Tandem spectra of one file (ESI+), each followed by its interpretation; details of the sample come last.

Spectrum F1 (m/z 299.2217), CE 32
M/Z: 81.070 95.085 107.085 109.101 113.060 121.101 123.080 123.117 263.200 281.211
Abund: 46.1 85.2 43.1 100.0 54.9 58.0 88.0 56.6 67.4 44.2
ann: [C6H9+] [C7H11+] [C8H11+] [C8H13+] [C6H9O2+] - - - [C17H27O2+] [C17H29O3+]
Call: Ion C17H31O4+, likely [M+H]+ of C17H30O4; structure open. RT = 2.1 min

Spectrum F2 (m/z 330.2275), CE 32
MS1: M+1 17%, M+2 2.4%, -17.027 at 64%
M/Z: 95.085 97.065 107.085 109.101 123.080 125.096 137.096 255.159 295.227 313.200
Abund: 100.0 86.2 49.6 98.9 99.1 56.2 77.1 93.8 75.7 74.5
ann: [C7H11+] [C6H9O+] [C8H11+] [C8H13+] - [C8H13O+] [C9H13O+] [C14H23O4+] - [C17H29O5+]
Call: Ion C17H32NO5+, likely [M+NH4]+ of C17H28O5; structure open. RT = 2.1 min

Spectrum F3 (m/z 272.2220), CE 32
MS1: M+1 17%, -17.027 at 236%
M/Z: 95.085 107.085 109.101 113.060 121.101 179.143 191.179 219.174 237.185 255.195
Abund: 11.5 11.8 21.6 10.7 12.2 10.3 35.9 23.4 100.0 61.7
ann: [C7H11+] [C8H11+] [C8H13+] [C6H9O2+] - [C12H19O+] [C14H23+] [C15H23O+] [C15H25O2+] [C15H27O3+]
Call: The ion is C15H30NO3+. RT = 2.1 min

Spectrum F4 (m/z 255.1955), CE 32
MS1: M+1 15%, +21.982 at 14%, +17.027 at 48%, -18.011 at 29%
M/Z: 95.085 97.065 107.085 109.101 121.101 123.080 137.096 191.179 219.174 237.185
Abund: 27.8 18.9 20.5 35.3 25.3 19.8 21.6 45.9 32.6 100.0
ann: [C7H11+] [C6H9O+] [C8H11+] [C8H13+] - - [C9H13O+] [C14H23+] [C15H23O+] [C15H25O2+]
Call: The ion is C15H27O3+. RT = 2.2 min

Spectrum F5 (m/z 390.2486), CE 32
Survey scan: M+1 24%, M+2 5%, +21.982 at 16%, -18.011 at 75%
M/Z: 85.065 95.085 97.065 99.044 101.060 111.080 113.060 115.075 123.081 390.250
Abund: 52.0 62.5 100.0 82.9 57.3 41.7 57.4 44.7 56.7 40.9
ann: [C5H9O+] [C7H11+] [C6H9O+] [C5H7O2+] [C5H9O2+] [C7H11O+] [C6H9O2+] [C6H11O2+] - [precursor]
Call: Ion C19H36NO7+, likely [M+NH4]+ of C19H32O7; structure open. RT = 2.2 min

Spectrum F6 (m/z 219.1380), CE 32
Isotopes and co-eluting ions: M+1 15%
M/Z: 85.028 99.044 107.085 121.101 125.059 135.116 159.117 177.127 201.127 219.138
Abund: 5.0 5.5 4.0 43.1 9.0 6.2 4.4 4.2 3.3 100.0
ann: [C4H5O2+] [C5H7O2+] [C8H11+] - [C7H9O2+] [C10H15+] [C12H15+] [C12H17O+] [C14H17O+] [precursor]
Call: The ion is C14H19O2+. RT = 2.2 min

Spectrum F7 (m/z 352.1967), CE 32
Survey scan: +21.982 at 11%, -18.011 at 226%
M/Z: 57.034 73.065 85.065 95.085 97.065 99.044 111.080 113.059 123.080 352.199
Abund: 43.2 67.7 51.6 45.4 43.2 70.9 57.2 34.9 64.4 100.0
ann: [C3H5O+] [C4H9O+] [C5H9O+] [C7H11+] [C6H9O+] [C5H7O2+] [C7H11O+] [C6H9O2+] - [precursor]
Call: The ion is C15H30NO8+. Another ion of the same compound would help confirm this. RT = 2.2 min

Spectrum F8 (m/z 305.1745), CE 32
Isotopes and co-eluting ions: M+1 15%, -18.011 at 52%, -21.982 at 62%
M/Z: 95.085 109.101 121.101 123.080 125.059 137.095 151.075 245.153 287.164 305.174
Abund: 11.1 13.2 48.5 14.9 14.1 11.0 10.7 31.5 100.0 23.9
ann: [C7H11+] [C8H13+] - - [C7H9O2+] [C9H13O+] [C9H11O2+] [C16H21O2+] [C18H23O3+] [precursor]
Call: Tentative composition C18H25O4+. RT = 2.3 min

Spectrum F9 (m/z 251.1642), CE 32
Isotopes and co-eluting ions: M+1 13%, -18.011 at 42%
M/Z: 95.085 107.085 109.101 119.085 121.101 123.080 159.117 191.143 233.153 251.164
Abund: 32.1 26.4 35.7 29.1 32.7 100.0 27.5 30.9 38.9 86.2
ann: [C7H11+] [C8H11+] [C8H13+] [C9H11+] - - [C12H15+] [C13H19O+] [C15H21O2+] [precursor]
Call: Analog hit: 5-hydroxyculmorin | CC1(C)C(O)CCC2(C)C3C(O)CC2(C)C(O)C31 | [M+H-H2O]+ | delta +13.9793 | +O -H2. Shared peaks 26, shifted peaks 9. Ion formula C15H23O3+. Reads as CH2 oxidized to a carbonyl. The scaffold is a hypothesis. RT = 2.3 min

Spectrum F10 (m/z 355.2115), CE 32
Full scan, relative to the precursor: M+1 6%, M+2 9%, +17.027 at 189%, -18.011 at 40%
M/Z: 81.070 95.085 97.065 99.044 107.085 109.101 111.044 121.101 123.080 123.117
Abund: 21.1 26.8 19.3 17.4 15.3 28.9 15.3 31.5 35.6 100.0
ann: [C6H9+] [C7H11+] [C6H9O+] [C5H7O2+] [C8H11+] [C8H13+] [C6H7O2+] - - -
Call: The ion is C19H31O6+. RT = 2.3 min

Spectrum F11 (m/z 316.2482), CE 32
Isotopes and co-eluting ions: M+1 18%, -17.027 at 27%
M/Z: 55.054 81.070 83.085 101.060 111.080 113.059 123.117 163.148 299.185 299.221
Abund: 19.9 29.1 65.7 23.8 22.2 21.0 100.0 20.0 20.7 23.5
ann: [C4H7+] [C6H9+] [C6H11+] [C5H9O2+] [C7H11O+] [C6H9O2+] - [C12H19+] - [C17H31O4+]
Call: The ion is C17H34NO4+. RT = 2.4 min

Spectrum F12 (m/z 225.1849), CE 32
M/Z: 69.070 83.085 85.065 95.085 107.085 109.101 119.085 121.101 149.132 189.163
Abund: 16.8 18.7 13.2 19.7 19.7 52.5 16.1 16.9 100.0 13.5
ann: [C5H9+] [C6H11+] [C5H9O+] [C7H11+] [C8H11+] [C8H13+] [C9H11+] - [C11H17+] [C14H21+]
Call: The ion is C14H25O2+. RT = 2.4 min

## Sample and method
Species: Mus musculus
Mass spectrometer: Thermo Q Exactive HF hybrid Orbitrap
Sample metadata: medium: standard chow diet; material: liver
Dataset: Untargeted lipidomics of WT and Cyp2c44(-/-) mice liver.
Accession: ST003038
